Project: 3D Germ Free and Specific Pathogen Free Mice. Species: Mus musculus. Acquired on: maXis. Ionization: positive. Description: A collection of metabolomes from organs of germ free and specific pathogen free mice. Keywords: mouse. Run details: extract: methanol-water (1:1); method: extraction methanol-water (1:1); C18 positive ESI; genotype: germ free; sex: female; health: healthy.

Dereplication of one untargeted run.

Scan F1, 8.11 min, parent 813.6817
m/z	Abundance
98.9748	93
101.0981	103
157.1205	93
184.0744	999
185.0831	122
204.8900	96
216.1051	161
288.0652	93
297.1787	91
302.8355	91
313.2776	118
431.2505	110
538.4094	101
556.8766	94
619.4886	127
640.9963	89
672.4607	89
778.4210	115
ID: sphingomyelin; SM 42:2;O2; C47H93N2O6P; [M+H]+. Sum composition; the individual chains are not resolved.
Annotated peaks: 184.0744 C5H15NO4P+

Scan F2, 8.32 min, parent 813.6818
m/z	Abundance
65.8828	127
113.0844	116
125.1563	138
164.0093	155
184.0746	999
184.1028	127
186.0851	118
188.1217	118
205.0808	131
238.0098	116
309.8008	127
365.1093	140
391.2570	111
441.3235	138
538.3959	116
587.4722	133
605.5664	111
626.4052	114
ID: Lipid: SM 42:2;O2 (C47H93N2O6P, [M+H]+). Only the total of carbons and double bonds is known.
Annotated peaks: 184.0746 C12H10NO+

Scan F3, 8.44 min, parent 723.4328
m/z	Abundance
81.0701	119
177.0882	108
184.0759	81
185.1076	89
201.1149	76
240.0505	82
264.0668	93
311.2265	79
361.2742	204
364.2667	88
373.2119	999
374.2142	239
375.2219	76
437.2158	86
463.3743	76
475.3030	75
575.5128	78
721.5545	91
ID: No confident match or formula.

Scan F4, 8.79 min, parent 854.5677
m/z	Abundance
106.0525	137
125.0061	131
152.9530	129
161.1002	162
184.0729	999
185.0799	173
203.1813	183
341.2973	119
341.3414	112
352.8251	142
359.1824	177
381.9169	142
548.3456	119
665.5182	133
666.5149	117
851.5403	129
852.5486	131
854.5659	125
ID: phosphatidylcholine; PC 42:10; C50H80NO8P; [M+H]+. Only the total of carbons and double bonds is known.
Annotated peaks: 854.5659 precursor; 666.5149 C43H71O3P+•; 359.1824 C14H32O8P+; 341.3414 C22H45O2+; 185.0799 C9H13O4+; 184.0729 C5H15NO4P+

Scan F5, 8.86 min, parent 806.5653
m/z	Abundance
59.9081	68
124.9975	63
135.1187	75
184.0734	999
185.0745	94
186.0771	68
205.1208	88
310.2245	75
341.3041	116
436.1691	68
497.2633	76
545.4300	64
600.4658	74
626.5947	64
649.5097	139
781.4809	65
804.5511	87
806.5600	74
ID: Lipid: PC 38:6 (C46H80NO8P, [M+H]+).
Annotated peaks: 806.5600 precursor; 545.4300 C31H62O5P+; 497.2633 C26H42O7P+; 341.3041 C21H41O3+; 184.0734 C5H15NO4P+
